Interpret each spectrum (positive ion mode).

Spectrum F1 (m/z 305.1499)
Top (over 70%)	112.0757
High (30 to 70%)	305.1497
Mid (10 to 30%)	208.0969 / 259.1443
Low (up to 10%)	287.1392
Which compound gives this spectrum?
Ion C16H21N2O4+, likely [M+H]+ of C16H20N2O4; structure open. Retention 122 s.
Assigned peaks: 112.0757: C6H10NO+ | 208.0969: C11H14NO3+ | 259.1443: C15H19N2O2+ | 287.1392: C16H19N2O3+ | 305.1497: C16H21N2O4+ (precursor)
Candidates for C16H20N2O4 [M+H]+, with the chance of each: CC(=O)N1CCCC1C(=O)NC(Cc1ccccc1)C(=O)O (23%) | CC(=O)NC(Cc1ccccc1)C(=O)N1CCCC1C(=O)O (4%) | none of these (73%)

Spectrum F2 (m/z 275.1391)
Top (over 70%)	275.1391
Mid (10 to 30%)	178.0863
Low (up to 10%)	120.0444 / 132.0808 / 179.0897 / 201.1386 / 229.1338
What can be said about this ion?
Ion C15H19N2O3+, likely [M+H]+ of C15H18N2O3; structure open. Retention 125 s.
Assigned peaks: 120.0444: C7H6NO+ | 132.0808: C9H10N+ | 178.0863: C10H12NO2+ | 201.1386: C13H17N2+ | 229.1338: C14H17N2O+ | 275.1391: C15H19N2O3+ (precursor)
Candidates for C15H18N2O3 [M+H]+, with the chance of each: O=C(O)C1Cc2ccccc2CN1C(=O)C1CCCN1 (16%) | O=C(O)C1c2ccccc2CCN1C(=O)C1CCCN1 (5%) | O=C(O)C1CCCN1C(=O)C1Cc2ccccc2CN1 (3%) | none of these (76%)

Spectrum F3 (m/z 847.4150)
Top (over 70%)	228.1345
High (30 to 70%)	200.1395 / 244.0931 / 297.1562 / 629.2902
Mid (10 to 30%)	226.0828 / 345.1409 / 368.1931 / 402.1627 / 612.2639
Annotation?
No annotation. Retention 128 s.

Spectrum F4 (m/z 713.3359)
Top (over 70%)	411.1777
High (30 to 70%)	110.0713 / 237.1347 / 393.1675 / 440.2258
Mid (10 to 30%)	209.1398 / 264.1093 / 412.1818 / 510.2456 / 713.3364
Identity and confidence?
Ion C38H43F2N8O4+; neutral C38H42F2N8O4, RDBE 21; structure open. Retention 138 s.
Assigned peaks: 110.0713: C5H8N3+ | 209.1398: C10H17N4O+ | 237.1347: C11H17N4O2+ | 264.1093: C11H14N5O3+ | 713.3364: C38H43F2N8O4+ (precursor)

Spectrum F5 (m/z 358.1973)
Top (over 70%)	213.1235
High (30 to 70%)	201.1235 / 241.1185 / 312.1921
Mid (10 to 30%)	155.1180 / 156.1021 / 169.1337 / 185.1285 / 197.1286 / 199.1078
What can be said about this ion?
Ion C16H28N3O6+, likely [M+H]+ of C16H27N3O6; structure open. Likely class: Carboxylic acids and derivatives. Retention 151 s.
Assigned peaks: 155.1180: C8H15N2O+ | 156.1021: C8H14NO2+ | 169.1337: C9H17N2O+ | 185.1285: C9H17N2O2+ | 197.1286: C10H17N2O2+ | 199.1078: C9H15N2O3+ | 201.1235: C9H17N2O3+ | 213.1235: C10H17N2O3+ | 241.1185: C11H17N2O4+ | 312.1921: C15H26N3O4+

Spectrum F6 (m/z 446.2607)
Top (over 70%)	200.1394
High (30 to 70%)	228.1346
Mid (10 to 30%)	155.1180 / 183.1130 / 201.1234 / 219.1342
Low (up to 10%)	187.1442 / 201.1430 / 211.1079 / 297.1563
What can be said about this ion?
Ion C19H36N5O7+, likely [M+H]+ of C19H35N5O7; structure open. Likely class: Polypeptides. Retention 165 s.
Assigned peaks: 155.1180: C8H15N2O+ | 183.1130: C9H15N2O2+ | 187.1442: C9H19N2O2+ | 200.1394: C9H18N3O2+ | 201.1234: C9H17N2O3+ | 211.1079: C10H15N2O3+ | 219.1342: C9H19N2O4+ | 228.1346: C10H18N3O3+ | 297.1563: C13H21N4O4+

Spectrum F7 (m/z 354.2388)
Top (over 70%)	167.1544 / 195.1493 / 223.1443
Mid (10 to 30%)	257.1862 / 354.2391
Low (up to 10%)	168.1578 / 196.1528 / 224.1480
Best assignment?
Ion C18H32N3O4+, likely [M+H]+ of C18H31N3O4; structure open. Likely class: Carboxylic acids and derivatives. Retention 168 s.
Assigned peaks: 167.1544: C10H19N2+ | 195.1493: C11H19N2O+ | 223.1443: C12H19N2O2+ | 257.1862: C13H25N2O3+ | 354.2391: C18H32N3O4+ (precursor)

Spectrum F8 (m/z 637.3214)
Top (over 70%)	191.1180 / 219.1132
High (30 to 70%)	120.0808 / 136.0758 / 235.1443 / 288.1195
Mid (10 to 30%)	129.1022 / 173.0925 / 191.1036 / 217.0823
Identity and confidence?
Ion C29H45N6O10+, likely [M+H]+ of C29H44N6O10; structure open. Retention 170 s.
Assigned peaks: 120.0808: C8H10N+ | 129.1022: C6H13N2O+ | 136.0758: C8H10NO+ | 173.0925: C7H13N2O3+ | 191.1180: C11H15N2O+ | 217.0823: C8H13N2O5+ | 219.1132: C12H15N2O2+ | 235.1443: C13H19N2O2+ | 288.1195: C11H18N3O6+

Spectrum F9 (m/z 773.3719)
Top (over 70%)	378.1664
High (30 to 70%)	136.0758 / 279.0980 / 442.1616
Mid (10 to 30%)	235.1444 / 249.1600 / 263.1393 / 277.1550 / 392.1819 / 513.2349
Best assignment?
No confident match or formula. Retention 172 s.

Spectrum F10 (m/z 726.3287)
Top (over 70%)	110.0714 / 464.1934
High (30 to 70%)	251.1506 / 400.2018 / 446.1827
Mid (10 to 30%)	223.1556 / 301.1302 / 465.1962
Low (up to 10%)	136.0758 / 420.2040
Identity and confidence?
Ion C35H48N7O8S+, likely [M+H]+ of C35H47N7O8S; structure open. Likely class: Polypeptides. Retention 172 s.
Assigned peaks: 110.0714: C5H8N3+ | 136.0758: C8H10NO+ | 223.1556: C11H19N4O+ | 251.1506: C12H19N4O2+

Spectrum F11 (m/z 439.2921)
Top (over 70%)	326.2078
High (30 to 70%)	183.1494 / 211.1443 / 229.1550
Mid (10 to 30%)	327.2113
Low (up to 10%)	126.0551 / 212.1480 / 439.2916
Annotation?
Ion C22H39N4O5+, likely [M+H]+ of C22H38N4O5; structure open. Likely class: Polypeptides. Retention 175 s.
Assigned peaks: 126.0551: C6H8NO2+ | 183.1494: C10H19N2O+ | 211.1443: C11H19N2O2+ | 229.1550: C11H21N2O3+ | 326.2078: C16H28N3O4+ | 439.2916: C22H39N4O5+ (precursor)
Candidates for C22H38N4O5 [M+H]+, with the chance of each: CC(C)CC(N)C(=O)N1CCCC1C(=O)N1CCCC1C(=O)NC(CC(C)C)C(=O)O (9%) | CCC(C)C(N)C(=O)N1CCCC1C(=O)N1CCCC1C(=O)NC(CC(C)C)C(=O)O (in silico) (7%) | CCC(C)C(NC(=O)C1CCCN1C(=O)C1CCCN1C(=O)C(N)CC(C)C)C(=O)O (in silico) (4%) | CCC(C)C(N)C(=O)N1CCCC1C(=O)N1CCCC1C(=O)NC(C(=O)O)C(C)CC (in silico) (4%) | none of these (76%)

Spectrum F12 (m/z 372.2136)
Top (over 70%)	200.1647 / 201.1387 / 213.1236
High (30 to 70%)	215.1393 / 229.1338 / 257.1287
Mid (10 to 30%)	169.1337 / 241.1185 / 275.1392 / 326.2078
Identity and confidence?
Ion C17H30N3O6+, likely [M+H]+ of C17H29N3O6; structure open. Retention 176 s.
Assigned peaks: 169.1337: C9H17N2O+ | 200.1647: C11H22NO2+ | 201.1387: C13H17N2+ | 213.1236: C10H17N2O3+ | 215.1393: C10H19N2O3+ | 229.1338: C14H17N2O+ | 241.1185: C11H17N2O4+ | 257.1287: C15H17N2O2+ | 275.1392: C15H19N2O3+ | 326.2078: C16H28N3O4+

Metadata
Sample origin: Mitsuaria sp. BK045
MS platform: Q Exactive
Study design: Bacterial isolates from Populus trees were each grown in R2A medium, and their culture supernatants were profiled by LC-MS/MS. The study surveys the metabolite output of 153 isolates, with culture medium blanks as controls.
Preparation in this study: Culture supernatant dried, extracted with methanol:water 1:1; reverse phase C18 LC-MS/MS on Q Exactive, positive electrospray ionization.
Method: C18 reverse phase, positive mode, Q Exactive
Medium: R2A
Material: culture supernatant
Extract: methanol-water (1:1)
Strain: Mitsuaria sp. BK045
Dataset: Populus trees 153 microbial isolates
